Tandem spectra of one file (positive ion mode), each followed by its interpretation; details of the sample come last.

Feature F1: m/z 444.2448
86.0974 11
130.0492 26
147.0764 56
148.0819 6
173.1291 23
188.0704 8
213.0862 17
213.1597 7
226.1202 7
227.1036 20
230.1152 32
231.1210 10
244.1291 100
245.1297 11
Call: Likely formula C19H33N5O7 ([M+H]+, ion C19H34N5O7+). (p = 0.91). Retention 1.9 min.
Possible structures for C19H33N5O7 [M+H]+ (probability): 0.07 CCC(C)C(NC(=O)C(N)CO)C(=O)N1CCCC1C(=O)NC(CCC(N)=O)C(=O)O (in silico); 0.05 CC(C)CC(NC(=O)C(N)CO)C(=O)N1CCCC1C(=O)NC(CCC(N)=O)C(=O)O (in silico); 0.88 none of these
Annotated peaks: 86.0974: C5H12N+; 130.0492: C5H8NO3+; 147.0764: C5H11N2O3+; 173.1291: C8H17N2O2+; 188.0704: C11H10NO2+; 213.0862: C9H13N2O4+; 213.1597: C11H21N2O2+; 227.1036: C10H15N2O4+; 244.1291: C10H18N3O4+

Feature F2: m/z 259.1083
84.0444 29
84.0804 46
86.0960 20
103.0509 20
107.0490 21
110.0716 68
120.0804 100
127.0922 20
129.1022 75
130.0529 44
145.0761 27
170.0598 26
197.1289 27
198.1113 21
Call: The ion is C14H15N2O3+. Another ion of the same compound would help confirm this. (p = 0.93). Retention 2.5 min.
Annotated peaks: 84.0444: C4H6NO+ loss of C10H9NO2; 84.0804: C5H10N+ loss of C9H5NO3; 103.0509: C3H7N2O2+ loss of C11H8O; 107.0490: C7H7O+ loss of C7H8N2O2; 120.0804: C8H10N+ loss of C6H5NO3; 145.0761: C9H9N2+ loss of C5H6O3; 170.0598: C11H8NO+ loss of C3H7NO2

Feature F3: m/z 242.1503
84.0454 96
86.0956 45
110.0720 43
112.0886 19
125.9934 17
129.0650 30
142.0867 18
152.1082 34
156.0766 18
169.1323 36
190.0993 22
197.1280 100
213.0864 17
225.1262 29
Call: Tentative composition C11H20N3O3+. May be an in-source fragment. (p = 0.88). Retention 2.3 min.
Annotated peaks: 84.0454: C4H6NO+ loss of C7H14N2O2; 86.0956: C5H12N+ loss of C6H8N2O3; 110.0720: C5H8N3+ loss of C6H12O3; 129.0650: C5H9N2O2+ loss of C6H11NO; 142.0867: C7H12NO2+ loss of C4H8N2O; 152.1082: C9H14NO+ loss of C2H6N2O2; 156.0766: C6H10N3O2+ loss of C5H10O; 169.1323: C9H17N2O+ loss of C2H3NO2; 190.0993: C10H12N3O+ loss of CH8O2; 197.1280: C10H17N2O2+ loss of CH3NO; 225.1262: C11H17N2O3+ loss of NH3

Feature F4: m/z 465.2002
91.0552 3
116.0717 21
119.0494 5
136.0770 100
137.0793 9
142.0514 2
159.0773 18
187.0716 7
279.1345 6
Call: Likely formula C21H28N4O8 ([M+H]+, ion C21H29N4O8+). (p = 1.00). Retention 2.6 min.
Annotated peaks: 116.0717: C5H10NO2+; 119.0494: C8H7O+; 136.0770: C8H10NO+; 159.0773: C6H11N2O3+; 187.0716: C7H11N2O4+; 279.1345: C14H19N2O4+ loss of C7H10N2O4

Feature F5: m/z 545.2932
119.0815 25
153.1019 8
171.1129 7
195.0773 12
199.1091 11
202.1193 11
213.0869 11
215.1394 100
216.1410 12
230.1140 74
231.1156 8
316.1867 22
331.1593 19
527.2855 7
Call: Likely formula C23H40N6O9 ([M+H]+, ion C23H41N6O9+). (p = 0.99). Retention 2.3 min.
Possible structures for C23H40N6O9 [M+H]+ (probability): 0.22 CC(C)C(NC(=O)C1CCCN1C(=O)C(NC(=O)C(CCC(N)=O)NC(=O)C(N)C(C)O)C(C)O)C(=O)O (in silico); 0.78 none of these
Annotated peaks: 119.0815: C4H11N2O2+; 153.1019: C8H13N2O+; 171.1129: C8H15N2O2+; 195.0773: C9H11N2O3+; 199.1091: C9H15N2O3+; 202.1193: C8H16N3O3+; 215.1394: C10H19N2O3+; 230.1140: C9H16N3O4+; 527.2855: C23H39N6O8+ loss of H2O

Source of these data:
Source given for the study: environmental samples
MS platform: maXis
Preparation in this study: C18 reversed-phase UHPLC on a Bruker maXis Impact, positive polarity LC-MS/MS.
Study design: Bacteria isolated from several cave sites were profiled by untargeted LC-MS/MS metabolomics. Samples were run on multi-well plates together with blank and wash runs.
Setting: cave
Material: bacterial isolate
Title: Cave Bacteria Metabolic Profiling
